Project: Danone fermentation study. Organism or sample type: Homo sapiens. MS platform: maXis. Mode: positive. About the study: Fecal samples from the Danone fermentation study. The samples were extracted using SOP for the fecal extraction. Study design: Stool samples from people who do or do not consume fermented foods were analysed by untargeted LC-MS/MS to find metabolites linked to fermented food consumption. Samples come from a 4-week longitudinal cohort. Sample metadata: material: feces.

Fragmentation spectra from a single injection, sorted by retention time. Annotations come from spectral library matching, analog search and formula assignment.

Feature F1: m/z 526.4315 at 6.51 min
526.4329   100 precursor, 509.4045   93 C27H57O8+ (loss of NH3), 89.0596   28, 133.0862   24, 510.4060   24, 327.2002   21 C14H31O8+ (loss of C13H29N), 177.1112   15, 85.1015   12 C6H13+, 511.4073   5, 271.2640   5 C17H35O2+
Call: Likely formula C27H56O8 ([M+NH4]+, ion C27H60NO8+). Likely class: Organooxygen compounds.
Ranked candidates for C27H56O8 [M+NH4]+: CCCCCCCCCCCCCOCCOCCOCCOCCOCCOCCOCCO: 23%; CC(C)CCCCCCCCCCOCCOCCOCCOCCOCCOCCOCCO: 16%; none of these: 61%

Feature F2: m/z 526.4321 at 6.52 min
526.4308   100 precursor, 509.4049   88 C27H57O8+ (loss of NH3), 510.4077   25, 133.0855   18, 89.0593   16, 327.2007   15 C14H31O8+ (loss of C13H29N), 177.1126   12, 271.2631   6 C17H35O2+, 221.1371   4, 511.4135   4
Call: Likely formula C27H56O8 ([M+NH4]+, ion C27H60NO8+). Likely class: Organooxygen compounds.
Ranked candidates for C27H56O8 [M+NH4]+: CCCCCCCCCCCCCOCCOCCOCCOCCOCCOCCOCCO: 23%; CC(C)CCCCCCCCCCOCCOCCOCCOCCOCCOCCOCCO: 16%; none of these: 61%

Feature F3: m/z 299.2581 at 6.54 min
299.2573   100 precursor, 141.1273   32 C9H17O+ (loss of C9H18O2), 281.2476   18 C18H33O2+ (loss of H2O), 97.1007   17 C7H13+, 263.2384   14, 83.0847   14 C6H11+, 245.2254   14 C18H29+ (loss of 3 H2O), 253.2534   13 C17H33O+ (loss of CH2O2), 125.1325   10 C9H17+ (loss of C9H18O3), 123.1158   9
Call: The ion is C18H35O3+.

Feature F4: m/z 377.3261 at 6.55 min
377.3253   100 precursor, 195.1234   82 C8H19O5+ (loss of C13H26), 89.0597   51, 133.0852   45, 85.1015   22 C6H13+, 99.1165   15 C7H15+, 107.0688   14, 177.1128   14, 127.1472   14 C9H19+, 113.1311   10
Call: Likely formula C21H44O5 ([M+H]+, ion C21H45O5+). Likely class: Organooxygen compounds.
Ranked candidates for C21H44O5 [M+H]+: 2-[2-[2-(2-tridecoxyethoxy)ethoxy]ethoxy]ethanol, CCCCCCCCCCCCCOCCOCCOCCOCCO: 43%; 2-[2-[2-[2-(11-methyldodecoxy)ethoxy]ethoxy]ethoxy]ethanol, CC(C)CCCCCCCCCCOCCOCCOCCOCCO: 5%; none of these: 52%

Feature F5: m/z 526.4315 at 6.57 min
526.4306   100 precursor, 509.4042   95 C27H57O8+ (loss of NH3), 89.0590   32, 510.4093   26, 133.0846   21, 327.2026   20 C14H31O8+ (loss of C13H29N), 177.1122   12, 511.4125   8, 113.1330   6 C8H17+, 183.2111   6 C13H27+
Call: Likely formula C27H56O8 ([M+NH4]+, ion C27H60NO8+). Likely class: Organooxygen compounds.
Ranked candidates for C27H56O8 [M+NH4]+: CCCCCCCCCCCCCOCCOCCOCCOCCOCCOCCOCCO: 23%; CC(C)CCCCCCCCCCOCCOCCOCCOCCOCCOCCOCCO: 16%; none of these: 61%

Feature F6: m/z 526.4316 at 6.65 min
509.4054   100 C27H57O8+ (loss of NH3), 526.4305   92 precursor, 89.0593   28, 510.4094   27, 133.0854   23, 327.2028   20 C14H31O8+ (loss of C13H29N), 177.1124   15, 85.1003   6 C6H13+, 127.1476   5 C9H19+, 315.2898   5
Call: Likely formula C27H56O8 ([M+NH4]+, ion C27H60NO8+). Likely class: Organooxygen compounds.
Ranked candidates for C27H56O8 [M+NH4]+: CCCCCCCCCCCCCOCCOCCOCCOCCOCCOCCOCCO: 23%; CC(C)CCCCCCCCCCOCCOCCOCCOCCOCCOCCOCCO: 16%; none of these: 61%

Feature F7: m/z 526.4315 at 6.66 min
526.4302   100 precursor, 509.4042   93 C27H57O8+ (loss of NH3), 510.4063   25, 133.0858   25, 89.0594   24, 327.2009   16 C14H31O8+ (loss of C13H29N), 177.1121   14, 221.1377   6, 85.1006   6 C6H13+, 511.4149   4
Call: Likely formula C27H56O8 ([M+NH4]+, ion C27H60NO8+). Likely class: Organooxygen compounds.
Ranked candidates for C27H56O8 [M+NH4]+: CCCCCCCCCCCCCOCCOCCOCCOCCOCCOCCOCCO: 23%; CC(C)CCCCCCCCCCOCCOCCOCCOCCOCCOCCOCCO: 16%; none of these: 61%

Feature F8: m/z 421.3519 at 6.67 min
421.3533   100 precursor, 239.1480   67 C10H23O6+ (loss of C13H26), 89.0600   64, 180.9899   61, 133.0853   54, 177.1122   25, 237.0516   22, 367.1884   19, 293.1175   19, 199.0000   15
Call: Likely formula C23H48O6 ([M+H]+, ion C23H49O6+). Likely class: Organooxygen compounds.
Ranked candidates for C23H48O6 [M+H]+: 2-[2-[2-[2-(2-tridecoxyethoxy)ethoxy]ethoxy]ethoxy]ethanol, CCCCCCCCCCCCCOCCOCCOCCOCCOCCO: 26%; none of these: 74%

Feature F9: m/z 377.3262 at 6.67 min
377.3246   100 precursor, 195.1220   93 C8H19O5+ (loss of C13H26), 133.0848   44, 89.0590   44, 85.1014   23 C6H13+, 177.1136   10, 151.0938   9, 183.2106   7 C13H27+ (loss of C8H18O5), 99.1158   7, 107.0707   6 C4H11O3+
Call: Likely formula C21H44O5 ([M+H]+, ion C21H45O5+). Likely class: Organooxygen compounds.
Ranked candidates for C21H44O5 [M+H]+: 2-[2-[2-(2-tridecoxyethoxy)ethoxy]ethoxy]ethanol, CCCCCCCCCCCCCOCCOCCOCCOCCO: 43%; 2-[2-[2-[2-(11-methyldodecoxy)ethoxy]ethoxy]ethoxy]ethanol, CC(C)CCCCCCCCCCOCCOCCOCCOCCO: 5%; none of these: 52%

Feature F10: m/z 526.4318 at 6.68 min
509.4047   100 C27H57O8+ (loss of NH3), 526.4308   91 precursor, 133.0858   36, 89.0596   35, 510.4088   24, 327.2003   21 C14H31O8+ (loss of C13H29N), 177.1130   14, 271.2641   6 C17H35O2+, 315.2848   6, 99.1151   6
Call: Likely formula C27H56O8 ([M+NH4]+, ion C27H60NO8+). Likely class: Organooxygen compounds.
Ranked candidates for C27H56O8 [M+NH4]+: CCCCCCCCCCCCCOCCOCCOCCOCCOCCOCCOCCO: 23%; CC(C)CCCCCCCCCCOCCOCCOCCOCCOCCOCCOCCO: 16%; none of these: 61%

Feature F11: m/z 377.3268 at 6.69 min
377.3267   100 precursor, 195.1226   96 C8H19O5+ (loss of C13H26), 89.0594   49, 133.0857   41, 177.1120   20, 196.1278   12, 127.1482   9 C9H19+, 85.1001   8, 151.0961   6 C6H15O4+, 99.1148   5
Call: Likely formula C21H44O5 ([M+H]+, ion C21H45O5+). Likely class: Organooxygen compounds.
Ranked candidates for C21H44O5 [M+H]+: 2-[2-[2-(2-tridecoxyethoxy)ethoxy]ethoxy]ethanol, CCCCCCCCCCCCCOCCOCCOCCOCCO: 43%; 2-[2-[2-[2-(11-methyldodecoxy)ethoxy]ethoxy]ethoxy]ethanol, CC(C)CCCCCCCCCCOCCOCCOCCOCCO: 5%; none of these: 52%

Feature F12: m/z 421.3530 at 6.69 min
239.1492   100 C10H23O6+ (loss of C13H26), 421.3508   75 precursor, 89.0598   67, 133.0861   50, 180.9906   43, 177.1128   34, 152.9946   22, 99.1170   17 C7H15+, 85.1010   17 C6H13+, 199.0017   15
Call: Likely formula C23H48O6 ([M+H]+, ion C23H49O6+). Likely class: Organooxygen compounds.
Ranked candidates for C23H48O6 [M+H]+: 2-[2-[2-[2-(2-tridecoxyethoxy)ethoxy]ethoxy]ethoxy]ethanol, CCCCCCCCCCCCCOCCOCCOCCOCCOCCO: 26%; none of these: 74%

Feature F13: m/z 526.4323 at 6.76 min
509.4045   100 C27H57O8+ (loss of NH3), 526.4313   100 precursor, 510.4074   31, 89.0597   31, 133.0863   27, 327.2028   23 C14H31O8+ (loss of C13H29N), 177.1121   13, 183.2115   7 C13H27+, 328.2073   5, 113.1333   5 C8H17+
Call: Likely formula C27H56O8 ([M+NH4]+, ion C27H60NO8+). Likely class: Organooxygen compounds.
Ranked candidates for C27H56O8 [M+NH4]+: CCCCCCCCCCCCCOCCOCCOCCOCCOCCOCCOCCO: 23%; CC(C)CCCCCCCCCCOCCOCCOCCOCCOCCOCCOCCO: 16%; none of these: 61%

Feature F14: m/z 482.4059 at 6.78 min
465.3795   100 C25H53O7+ (loss of NH3), 482.4070   38 precursor, 283.1754   27 C12H27O7+ (loss of C13H29N), 466.3814   23, 89.0597   19, 133.0858   17, 177.1115   9, 271.2634   6
Call: Likely formula C25H52O7 ([M+NH4]+, ion C25H56NO7+). Likely class: Organooxygen compounds.
Ranked candidates for C25H52O7 [M+NH4]+: CCCCCCCCCCCCCOCCOCCOCCOCCOCCOCCO: 33%; CC(C)CCCCCCCCCCOCCOCCOCCOCCOCCOCCO: 15%; none of these: 52%

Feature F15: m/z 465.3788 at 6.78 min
465.3778   100 precursor, 133.0860   86, 89.0595   81, 283.1757   76 C12H27O7+ (loss of C13H26), 177.1120   61, 463.2074   42, 271.2657   22, 463.3060   21, 85.1005   19 C6H13+, 221.1402   19
Call: Likely formula C25H52O7 ([M+H]+, ion C25H53O7+).
Ranked candidates for C25H52O7 [M+H]+: CCCCCCCCCCCCCOCCOCCOCCOCCOCCOCCO: 34%; CC(C)CCCCCCCCCCOCCOCCOCCOCCOCCOCCO: 13%; none of these: 53%

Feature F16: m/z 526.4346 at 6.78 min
526.4321   100 precursor, 509.4047   92 C27H57O8+ (loss of NH3), 89.0598   42, 327.2009   27 C14H31O8+ (loss of C13H29N), 510.4117   23, 133.0853   21, 177.1134   16, 183.2112   10 C13H27+, 315.2921   6, 221.1375   5
Call: Likely formula C27H56O8 ([M+NH4]+, ion C27H60NO8+). Likely class: Organooxygen compounds.
Ranked candidates for C27H56O8 [M+NH4]+: CCCCCCCCCCCCCOCCOCCOCCOCCOCCOCCOCCO: 23%; CC(C)CCCCCCCCCCOCCOCCOCCOCCOCCOCCOCCO: 16%; none of these: 61%

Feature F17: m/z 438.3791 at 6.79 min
421.3526   100 C23H49O6+ (loss of NH3), 239.1482   34 C10H23O6+ (loss of C13H29N), 422.3566   26, 133.0862   21, 89.0594   20, 438.3784   10 precursor, 177.1117   5, 240.1516   5
Call: Likely formula C23H48O6 ([M+NH4]+, ion C23H52NO6+). Likely class: Organooxygen compounds.
Ranked candidates for C23H48O6 [M+NH4]+: 2-[2-[2-[2-(2-tridecoxyethoxy)ethoxy]ethoxy]ethoxy]ethanol, CCCCCCCCCCCCCOCCOCCOCCOCCOCCO: 37%; CCCCCCCCCCC(C)COCCOCCOCCOCCOCCO (in silico): 3%; none of these: 60%

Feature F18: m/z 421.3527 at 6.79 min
133.0858   100, 89.0596   93, 239.1485   83 C10H23O6+ (loss of C13H26), 421.3548   82 precursor, 177.1144   39, 85.1004   18 C6H13+, 183.2106   13 C13H27+, 134.0906   13, 240.1513   12, 151.0967   11 C6H15O4+
Call: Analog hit: Laureth-5 | CCCCCCCCCCCCOCCOCCOCCOCCOCCO | [M+H]+ | delta +14.0157 | +CH2. Ion C23H49O6+, neutral C23H48O6. Reads as one more CH2 (methylated form or homolog). The link is tentative. Co-elutes with F17, which gives this ion as a fragment: possibly formed in the source.

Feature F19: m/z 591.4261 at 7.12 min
411.3625   100 C29H47O+ (loss of C6H12O6), 412.3671   32, 591.4265   14 precursor, 429.3739   8 C29H49O2+ (loss of C6H10O5), 413.3705   5
Call: Likely formula C35H58O7 ([M+H]+, ion C35H59O7+).
Ranked candidates for C35H58O7 [M+H]+: CCC(CCC(C)C1CCC2C3C(=O)C=C4CC(OC5OC(CO)C(O)C(O)C5O)CCC4(C)C3CCC12C)C(C)C: 47%; none of these: 53%

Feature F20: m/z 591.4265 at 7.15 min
411.3627   100 C29H47O+ (loss of C6H12O6), 412.3660   33, 591.4250   12 precursor, 429.3716   8 C29H49O2+ (loss of C6H10O5), 413.3676   4
Call: Likely formula C35H58O7 ([M+H]+, ion C35H59O7+).
Ranked candidates for C35H58O7 [M+H]+: CCC(CCC(C)C1CCC2C3C(=O)C=C4CC(OC5OC(CO)C(O)C(O)C5O)CCC4(C)C3CCC12C)C(C)C: 47%; none of these: 53%

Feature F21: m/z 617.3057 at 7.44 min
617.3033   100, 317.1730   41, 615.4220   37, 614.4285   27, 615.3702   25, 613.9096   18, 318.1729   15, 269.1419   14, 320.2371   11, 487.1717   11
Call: No annotation.

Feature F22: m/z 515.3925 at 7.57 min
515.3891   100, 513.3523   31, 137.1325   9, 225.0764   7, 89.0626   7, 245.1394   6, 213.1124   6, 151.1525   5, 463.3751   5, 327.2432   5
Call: Unknown.

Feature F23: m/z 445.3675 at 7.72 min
445.3676   100 precursor, 427.3577   58 C29H47O2+ (loss of H2O), 409.3459   56 C29H45O+ (loss of 2 H2O), 428.3618   27, 287.2006   24 C19H27O2+ (loss of C10H22O), 95.0852   17 C7H11+, 219.1377   15 C14H19O2+, 311.2399   13, 443.3292   12, 425.3471   11
Call: The ion is C29H49O3+.

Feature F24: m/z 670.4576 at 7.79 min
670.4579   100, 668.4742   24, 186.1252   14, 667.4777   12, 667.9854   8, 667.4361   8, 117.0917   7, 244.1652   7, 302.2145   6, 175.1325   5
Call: Unassigned.

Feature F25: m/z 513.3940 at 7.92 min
513.3934   100 precursor, 203.1792   94 C15H23+, 451.3576   48 C31H47O2+ (loss of C2H6O2), 189.1644   40 C14H21+, 191.1787   33 C14H23+, 263.1995   30 C17H27O2+, 453.3709   26 C31H49O2+ (loss of C2H4O2), 511.3974   24, 177.1648   21, 201.1674   20
Call: The ion is C33H53O4+. Likely class: Prenol lipids.

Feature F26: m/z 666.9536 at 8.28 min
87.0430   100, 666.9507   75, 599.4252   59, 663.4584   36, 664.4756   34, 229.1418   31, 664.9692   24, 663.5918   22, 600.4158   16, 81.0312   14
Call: Unknown.

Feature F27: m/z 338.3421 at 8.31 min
338.3424   100 precursor, 321.3145   14 C22H41O+ (loss of NH3), 303.3068   8, 83.0845   6, 97.1008   5 C7H13+, 100.0770   3, 111.1154   3, 322.3176   3, 95.0855   3 C7H11+, 109.0992   3
Call: Likely formula C22H43NO ([M+H]+, ion C22H44NO+). Likely class: Fatty Acyls.

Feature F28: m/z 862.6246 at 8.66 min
264.2693   100 C18H34N+, 520.5096   65 C34H66NO2+, 265.2722   27, 844.6194   25, 521.5132   24, 282.2800   18 C18H36NO+, 538.5189   13 C34H68NO3+, 502.4975   13 C34H64NO+, 845.6122   10, 252.2714   9
Call: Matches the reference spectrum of Hex2Cer 18:1;O2/16:0: C46H87NO13, ion [M+H]+. (dihexosylceramide)

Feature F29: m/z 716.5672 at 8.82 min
264.2680   100 C18H34N+, 698.5562   61 C40H76NO8+ (loss of H2O), 536.5065   44, 699.5645   39, 265.2716   38, 282.2797   29 C18H36NO+, 518.4936   22 C34H64NO2+ (loss of C6H14O7), 252.2667   22, 713.4977   22, 87.0439   17 C4H7O2+
Call: Likely formula C40H77NO9 ([M+H]+, ion C40H78NO9+). Likely class: Sphingolipids.

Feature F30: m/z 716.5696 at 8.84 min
264.2679   100 C18H34N+, 698.5568   55 C40H76NO8+ (loss of H2O), 536.5046   35 C34H66NO3+ (loss of C6H12O6), 537.5012   25 C38H65O+ (loss of C2H13NO8), 699.5624   23, 252.2677   23 C17H34N+, 518.4985   21, 713.5325   17, 414.2944   16, 713.4828   15
Call: The ion is C40H78NO9+. Likely class: Sphingolipids.

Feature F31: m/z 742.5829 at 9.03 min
262.2530   100 C18H32N+, 562.5210   58 C36H68NO3+ (loss of C6H12O6), 724.5734   53 C42H78NO8+ (loss of H2O), 725.5703   26, 563.5216   23, 263.2579   20, 740.5602   19, 280.2603   18, 87.0443   13 C4H7O2+, 250.2504   12
Call: Likely formula C42H79NO9 ([M+H]+, ion C42H80NO9+). Likely class: Sphingolipids.

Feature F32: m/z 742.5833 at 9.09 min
262.2523   100 C18H32N+, 724.5722   99 C42H78NO8+ (loss of H2O), 562.5203   67 C36H68NO3+ (loss of C6H12O6), 725.5753   41, 544.5077   27 C36H66NO2+ (loss of C6H14O7), 563.5270   22, 263.2551   18, 250.2516   12, 280.2636   11 C18H34NO+, 726.5880   9
Call: Likely formula C42H79NO9 ([M+H]+, ion C42H80NO9+). Likely class: Sphingolipids.

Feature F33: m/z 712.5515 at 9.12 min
414.2994   100 C26H40NO3+, 415.3021   32, 339.2676   11 C24H35O+, 694.5371   7 C44H72NO5+ (loss of H2O), 710.6593   7, 432.3116   5 C26H42NO4+
Call: Likely formula C44H73NO6 ([M+H]+, ion C44H74NO6+). Likely class: Steroids and steroid derivatives.
Ranked candidates for C44H73NO6 [M+H]+: CCCCCC=CCC=CCCCCCCCC(=O)OC1CCC2(C)C(CCC3C2CC(O)C2(C)C(C(C)CCC(=O)NCC(=O)O)CCC32)C1: 48%; none of these: 52%

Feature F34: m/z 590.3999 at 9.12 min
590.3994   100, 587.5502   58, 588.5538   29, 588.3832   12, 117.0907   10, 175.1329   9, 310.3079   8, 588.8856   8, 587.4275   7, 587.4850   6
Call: Unassigned.

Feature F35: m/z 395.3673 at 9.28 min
395.3671   100 precursor, 159.1163   21 C12H15+, 145.1010   15 C11H13+, 133.1009   10 C10H13+, 173.1328   8 C13H17+, 81.0703   7 C6H9+, 147.1157   6, 131.0866   5, 107.0856   5 C8H11+, 337.1043   5
Call: The ion is C29H47+.
Ranked candidates: Ikshusterol, CCC(CCC(C)C1CCC2C3C(O)C=C4CC(O)CCC4(C)C3CCC12C)C(C)C as [M+H-2H2O]+: 6%; CCC(CCC(C)C1CCC2C3C=CC4=CC=CCC4(C)C3CCC12C)C(C)C as [M+H]+: 5%; none of these: 89%

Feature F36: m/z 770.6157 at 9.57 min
262.2535   100 C18H32N+, 752.6013   59 C44H82NO8+ (loss of H2O), 753.6089   30 C44H83NO8+•, 590.5531   28 C38H72NO3+ (loss of C6H12O6), 572.5450   25, 250.2524   21 C17H32N+, 485.2900   21, 280.2634   17 C18H34NO+, 591.5559   17, 263.2570   15
Call: [M+H]+ of HexCer 38:2;O3, C44H83NO9.

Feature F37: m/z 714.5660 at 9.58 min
414.2999   100 C26H40NO3+, 415.3016   40, 429.2586   15, 711.5492   15, 339.2679   14 C24H35O+, 401.2279   13, 321.2587   11 C24H33+, 712.4898   9, 432.3057   9, 322.2616   9
Call: The ion is C44H76NO6+. Likely class: Steroids and steroid derivatives.

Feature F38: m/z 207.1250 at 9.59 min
207.1234   100 precursor, 165.1131   81 C8H13N4+ (loss of C2H2O), 148.0864   25 C8H10N3+ (loss of C2H5NO), 166.0965   11 C8H12N3O+ (loss of C2H3N), 83.0597   9 C4H7N2+ (loss of C6H8N2O), 124.0866   9 C6H10N3+ (loss of C4H5NO)
Call: Likely formula C10H14N4O ([M+H]+, ion C10H15N4O+).
